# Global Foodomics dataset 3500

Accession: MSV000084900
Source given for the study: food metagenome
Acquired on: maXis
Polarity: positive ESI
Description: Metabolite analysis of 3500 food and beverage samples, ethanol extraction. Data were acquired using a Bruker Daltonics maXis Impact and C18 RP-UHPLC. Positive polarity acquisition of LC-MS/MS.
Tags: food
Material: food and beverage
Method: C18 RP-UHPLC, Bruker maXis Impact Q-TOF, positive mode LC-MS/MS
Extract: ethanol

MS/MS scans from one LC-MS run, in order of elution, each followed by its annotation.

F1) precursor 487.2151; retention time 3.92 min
487.2147 100 [precursor]
355.1729 4
336.0940 1
335.0931 9
289.0718 1
252.0923 1
181.0484 3 [C9H9O4+]
151.0392 1 [C8H7O3+]
140.0407 1
139.0385 15 [C7H7O3+]
What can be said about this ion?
Likely formula C21H36O11 ([M+Na]+, ion C21H36NaO11+). Estimated probability 0.98.

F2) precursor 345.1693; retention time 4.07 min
299.1250 7 [C18H19O4+ (loss of C2H6O)]
195.0979 15
178.0930 11
177.0907 100 [C11H13O2+]
177.0518 7
163.0757 29 [C10H11O2+]
151.0737 17 [C9H11O2+]
137.0596 56 [C8H9O2+]
131.0466 12
103.0530 8 [C8H7+]
Annotation?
Likely formula C20H24O5 ([M+H]+, ion C20H25O5+). Estimated probability 0.92.

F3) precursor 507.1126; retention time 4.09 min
304.0545 14
303.0489 100 [C15H11O7+]
211.1702 12
193.1600 4
187.0610 4 [C8H11O5+]
127.0397 4 [C6H7O3+]
109.0280 5 [C6H5O2+]
Best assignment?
Tentative: Quercetin-3-O-glucosyl-6''-acetate (C23H22O13, [M+H]+), CC(=O)OCC1OC(Oc2c(-c3ccc(O)c(O)c3)oc3cc(O)cc(O)c3c2=O)C(O)C(O)C1O, or a close isomer. Belongs to Phenylpropanoids and polyketides > Flavonoids.

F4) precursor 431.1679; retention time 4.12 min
431.1673 71 [precursor]
429.1523 6
271.0591 15 [C13H12NaO5+]
252.0995 4
235.0891 15
234.0857 100
233.0740 4
232.0683 12
219.0623 9 [C10H12NaO4+]
189.0502 7 [C9H10NaO3+]
What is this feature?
Likely formula C21H28O8 ([M+Na]+, ion C21H28NaO8+). Estimated probability 0.96.
Ranked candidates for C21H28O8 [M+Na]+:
COc1cc(C(O)C(CO)Oc2c(OC)cc(CCCO)cc2OC)ccc1O: 46%
COc1ccc(C(O)C(CO)Oc2c(OC)cc(C(C)O)cc2OC)cc1OC: 6%
other: 48%

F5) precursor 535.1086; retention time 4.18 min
475.3108 14
474.3078 58
303.0847 10 [C16H15O6+]
288.0585 18
287.0550 100 [C15H11O6+]
276.2332 10
207.0990 11 [C12H15O3+]
167.0693 7 [C9H11O3+]
139.0394 9 [C7H7O3+]
137.0566 7
Best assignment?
Likely formula C24H22O14 ([M+H]+, ion C24H23O14+). Estimated probability 0.93.
Ranked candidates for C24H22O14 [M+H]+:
UNII-Y21Y84KXUM, O=C(O)CC(=O)OCC1OC(Oc2c(-c3ccc(O)cc3)oc3cc(O)cc(O)c3c2=O)C(O)C(O)C1O: 10%
O=C(O)CC(=O)OC1C(O)C(CO)OC(Oc2c(-c3ccc(O)cc3)oc3cc(O)cc(O)c3c2=O)C1O: 5%
O=C(O)CC(=O)OC1C(CO)OC(Oc2c(-c3ccc(O)cc3)oc3cc(O)cc(O)c3c2=O)C(O)C1O: 4%
other: 81%
